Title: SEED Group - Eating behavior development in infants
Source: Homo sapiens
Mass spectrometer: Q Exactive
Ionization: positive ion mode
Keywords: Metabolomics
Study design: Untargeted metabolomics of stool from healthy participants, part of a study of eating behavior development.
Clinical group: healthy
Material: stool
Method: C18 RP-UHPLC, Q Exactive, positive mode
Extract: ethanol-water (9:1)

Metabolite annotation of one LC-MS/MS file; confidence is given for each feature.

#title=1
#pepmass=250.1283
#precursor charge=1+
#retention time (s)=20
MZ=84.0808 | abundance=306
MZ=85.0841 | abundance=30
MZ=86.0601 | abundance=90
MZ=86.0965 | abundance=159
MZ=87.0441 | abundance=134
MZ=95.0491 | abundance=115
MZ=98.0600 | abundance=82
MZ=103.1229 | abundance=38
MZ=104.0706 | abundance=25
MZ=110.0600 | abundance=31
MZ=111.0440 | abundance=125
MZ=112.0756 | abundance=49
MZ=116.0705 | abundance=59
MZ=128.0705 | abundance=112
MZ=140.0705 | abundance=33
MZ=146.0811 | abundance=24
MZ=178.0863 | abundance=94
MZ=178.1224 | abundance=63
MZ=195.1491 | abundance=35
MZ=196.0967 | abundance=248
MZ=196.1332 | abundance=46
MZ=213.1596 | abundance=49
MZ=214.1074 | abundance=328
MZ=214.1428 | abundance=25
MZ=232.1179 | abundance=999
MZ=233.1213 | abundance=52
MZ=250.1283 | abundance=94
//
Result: Likely formula C10H19NO6 ([M+H]+, ion C10H20NO6+).
Assigned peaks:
- 250.1283 = precursor
- 232.1179 = C10H18NO5+ (loss of H2O)
- 214.1074 = C10H16NO4+ (loss of 2 H2O)
- 196.0967 = C10H14NO3+ (loss of 3 H2O)
- 178.0863 = C10H12NO2+ (loss of H8O4)
- 128.0705 = C6H10NO2+
- 116.0705 = C5H10NO2+
- 112.0756 = C6H10NO+
- 111.0440 = C6H7O2+
- 98.0600 = C5H8NO+
- 95.0491 = C6H7O+
- 87.0441 = C4H7O2+
- 86.0965 = C5H12N+
- 86.0601 = C4H8NO+
- 84.0808 = C5H10N+

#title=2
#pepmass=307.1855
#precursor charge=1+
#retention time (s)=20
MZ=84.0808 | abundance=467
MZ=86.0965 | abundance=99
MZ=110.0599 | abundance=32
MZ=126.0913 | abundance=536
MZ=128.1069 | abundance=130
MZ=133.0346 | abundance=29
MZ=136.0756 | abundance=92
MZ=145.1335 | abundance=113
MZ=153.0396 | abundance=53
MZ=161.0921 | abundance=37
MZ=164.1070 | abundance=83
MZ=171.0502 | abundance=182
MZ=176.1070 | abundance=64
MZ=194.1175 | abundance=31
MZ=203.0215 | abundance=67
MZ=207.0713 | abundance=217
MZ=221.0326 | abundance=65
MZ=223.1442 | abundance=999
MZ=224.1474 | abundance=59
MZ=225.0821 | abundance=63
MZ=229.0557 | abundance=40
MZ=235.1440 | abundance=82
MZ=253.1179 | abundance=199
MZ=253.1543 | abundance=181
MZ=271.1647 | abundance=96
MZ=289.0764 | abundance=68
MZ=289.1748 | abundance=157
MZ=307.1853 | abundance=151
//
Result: Likely formula C13H26N2O6 ([M+H]+, ion C13H27N2O6+). Class: Organooxygen compounds.
Chance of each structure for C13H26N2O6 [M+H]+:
- CC(=O)NCCCCCNCC(=O)C(O)C(O)C(O)CO (in silico) 18%
- CC(=O)NCCCCCNCC1(O)OC(CO)C(O)C1O (in silico) 3%
- not listed 79%
Assigned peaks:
- 307.1853 = precursor
- 289.1748 = C13H25N2O5+ (loss of H2O)
- 271.1647 = C13H23N2O4+ (loss of 2 H2O)
- 253.1543 = C13H21N2O3+ (loss of 3 H2O)
- 235.1440 = C13H19N2O2+ (loss of H8O4)
- 223.1442 = C12H19N2O2+ (loss of CH8O4)
- 176.1070 = C11H14NO+
- 164.1070 = C10H14NO+
- 153.0396 = C4H9O6+
- 145.1335 = C7H17N2O+
- 136.0756 = C8H10NO+
- 128.1069 = C7H14NO+
- 126.0913 = C7H12NO+
- 86.0965 = C5H12N+
- 84.0808 = C5H10N+

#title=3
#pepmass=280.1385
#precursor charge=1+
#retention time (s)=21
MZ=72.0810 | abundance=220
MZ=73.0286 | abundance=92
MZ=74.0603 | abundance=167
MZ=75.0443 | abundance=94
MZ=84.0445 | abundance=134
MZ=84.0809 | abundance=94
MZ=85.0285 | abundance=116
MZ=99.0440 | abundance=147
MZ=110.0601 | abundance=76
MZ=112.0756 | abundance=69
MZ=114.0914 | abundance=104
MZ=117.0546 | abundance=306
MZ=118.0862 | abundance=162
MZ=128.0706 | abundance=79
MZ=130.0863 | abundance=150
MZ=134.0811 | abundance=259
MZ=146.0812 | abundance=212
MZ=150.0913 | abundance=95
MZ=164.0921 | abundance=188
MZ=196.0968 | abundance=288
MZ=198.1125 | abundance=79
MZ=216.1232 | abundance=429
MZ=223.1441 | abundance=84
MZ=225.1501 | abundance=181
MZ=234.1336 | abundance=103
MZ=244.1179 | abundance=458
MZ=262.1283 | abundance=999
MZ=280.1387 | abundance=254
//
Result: Likely formula C11H21NO7 ([M+H]+, ion C11H22NO7+).
Chance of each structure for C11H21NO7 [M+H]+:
- CC(C)C(NCC(=O)C(O)C(O)C(O)CO)C(=O)O 7%
- CC(C)C(NC(C=O)C(O)C(O)C(O)CO)C(=O)O 5%
- N-(1-deoxy-fructopyranos-1-yl)-valine betaine, CC(C)C(NCC1(O)OCC(O)C(O)C1O)C(=O)O 4%
- N-(1-Deoxy-1-fructosyl)valine, CC(C)C(NCC1(O)OC(CO)C(O)C1O)C(=O)O 4%
- not listed 80%
Assigned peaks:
- 280.1387 = precursor
- 262.1283 = C11H20NO6+ (loss of H2O)
- 244.1179 = C11H18NO5+ (loss of 2 H2O)
- 234.1336 = C10H20NO5+ (loss of CH2O2)
- 216.1232 = C10H18NO4+ (loss of CH2O2 + H2O)
- 198.1125 = C10H16NO3+ (loss of CH6O4)
- 196.0968 = C10H14NO3+ (loss of CH8O4)
- 164.0921 = C6H14NO4+
- 150.0913 = C9H12NO+
- 146.0812 = C6H12NO3+
- 134.0811 = C5H12NO3+
- 130.0863 = C6H12NO2+
- 128.0706 = C6H10NO2+
- 118.0862 = C5H12NO2+
- 117.0546 = C5H9O3+
- 114.0914 = C6H12NO+
- 112.0756 = C6H10NO+
- 110.0601 = C6H8NO+
- 99.0440 = C5H7O2+
- 85.0285 = C4H5O2+
- 84.0809 = C5H10N+
- 84.0445 = C4H6NO+
- 75.0443 = C3H7O2+
- 74.0603 = C3H8NO+
- 73.0286 = C3H5O2+
- 72.0810 = C4H10N+

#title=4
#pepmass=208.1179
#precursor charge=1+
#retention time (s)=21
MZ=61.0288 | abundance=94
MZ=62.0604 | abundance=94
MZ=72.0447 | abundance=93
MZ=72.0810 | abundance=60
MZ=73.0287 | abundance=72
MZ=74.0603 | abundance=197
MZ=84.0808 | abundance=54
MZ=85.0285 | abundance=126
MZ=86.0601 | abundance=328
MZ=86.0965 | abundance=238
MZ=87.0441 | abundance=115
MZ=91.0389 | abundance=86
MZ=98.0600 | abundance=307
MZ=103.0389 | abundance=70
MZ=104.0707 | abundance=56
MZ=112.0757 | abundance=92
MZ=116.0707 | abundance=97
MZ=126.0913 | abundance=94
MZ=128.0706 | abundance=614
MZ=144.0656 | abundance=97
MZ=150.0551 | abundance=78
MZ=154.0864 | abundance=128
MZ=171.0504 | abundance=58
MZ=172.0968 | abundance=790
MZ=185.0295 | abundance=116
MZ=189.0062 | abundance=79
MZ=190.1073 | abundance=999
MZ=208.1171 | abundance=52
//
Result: Likely formula C8H17NO5 ([M+H]+, ion C8H18NO5+).
Assigned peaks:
- 208.1171 = precursor
- 190.1073 = C8H16NO4+ (loss of H2O)
- 172.0968 = C8H14NO3+ (loss of 2 H2O)
- 154.0864 = C8H12NO2+ (loss of 3 H2O)
- 144.0656 = C6H10NO3+ (loss of C2H8O2)
- 128.0706 = C6H10NO2+ (loss of C2H8O3)
- 126.0913 = C7H12NO+ (loss of CH6O4)
- 116.0707 = C5H10NO2+ (loss of C3H8O3)
- 112.0757 = C6H10NO+ (loss of C2H8O4)
- 104.0707 = C4H10NO2+
- 103.0389 = C4H7O3+
- 98.0600 = C5H8NO+
- 91.0389 = C3H7O3+
- 87.0441 = C4H7O2+
- 86.0965 = C5H12N+
- 86.0601 = C4H8NO+
- 85.0285 = C4H5O2+
- 84.0808 = C5H10N+
- 74.0603 = C3H8NO+
- 73.0287 = C3H5O2+
- 72.0810 = C4H10N+
- 72.0447 = C3H6NO+
- 62.0604 = C2H8NO+
- 61.0288 = C2H5O2+

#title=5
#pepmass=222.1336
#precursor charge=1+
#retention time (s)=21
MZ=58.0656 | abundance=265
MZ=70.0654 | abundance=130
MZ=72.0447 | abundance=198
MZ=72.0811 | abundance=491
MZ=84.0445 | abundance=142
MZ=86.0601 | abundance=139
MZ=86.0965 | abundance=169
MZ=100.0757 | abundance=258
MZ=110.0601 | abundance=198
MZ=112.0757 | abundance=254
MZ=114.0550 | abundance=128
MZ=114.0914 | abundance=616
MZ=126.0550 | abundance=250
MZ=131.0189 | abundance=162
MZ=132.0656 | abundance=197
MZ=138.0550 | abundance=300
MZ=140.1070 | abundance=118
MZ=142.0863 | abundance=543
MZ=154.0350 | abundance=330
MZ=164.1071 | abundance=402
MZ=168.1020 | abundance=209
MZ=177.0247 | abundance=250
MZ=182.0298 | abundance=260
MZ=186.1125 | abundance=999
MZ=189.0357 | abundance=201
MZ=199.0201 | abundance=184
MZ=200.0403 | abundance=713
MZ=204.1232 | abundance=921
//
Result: Likely formula C9H19NO5 ([M+H]+, ion C9H20NO5+).
Chance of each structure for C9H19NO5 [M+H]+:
- CCCNC(C=O)C(O)C(O)C(O)CO 10%
- 3,4,5,6-tetrahydroxy-2-(propan-2-ylamino)hexanal, CC(C)NC(C=O)C(O)C(O)C(O)CO 8%
- CC(O)CNC(C=O)C(O)C(O)C(C)O (in silico) 3%
- not listed 79%
Assigned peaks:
- 204.1232 = C9H18NO4+ (loss of H2O)
- 186.1125 = C9H16NO3+ (loss of 2 H2O)
- 168.1020 = C9H14NO2+ (loss of 3 H2O)
- 142.0863 = C7H12NO2+ (loss of C2H8O3)
- 140.1070 = C8H14NO+ (loss of CH6O4)
- 138.0550 = C7H8NO2+ (loss of C2H12O3)
- 132.0656 = C5H10NO3+ (loss of C4H10O2)
- 126.0550 = C6H8NO2+ (loss of C3H12O3)
- 114.0914 = C6H12NO+
- 114.0550 = C5H8NO2+
- 112.0757 = C6H10NO+
- 110.0601 = C6H8NO+
- 100.0757 = C5H10NO+
- 86.0965 = C5H12N+
- 86.0601 = C4H8NO+
- 84.0445 = C4H6NO+
- 72.0811 = C4H10N+
- 72.0447 = C3H6NO+
- 70.0654 = C4H8N+
- 58.0656 = C3H8N+
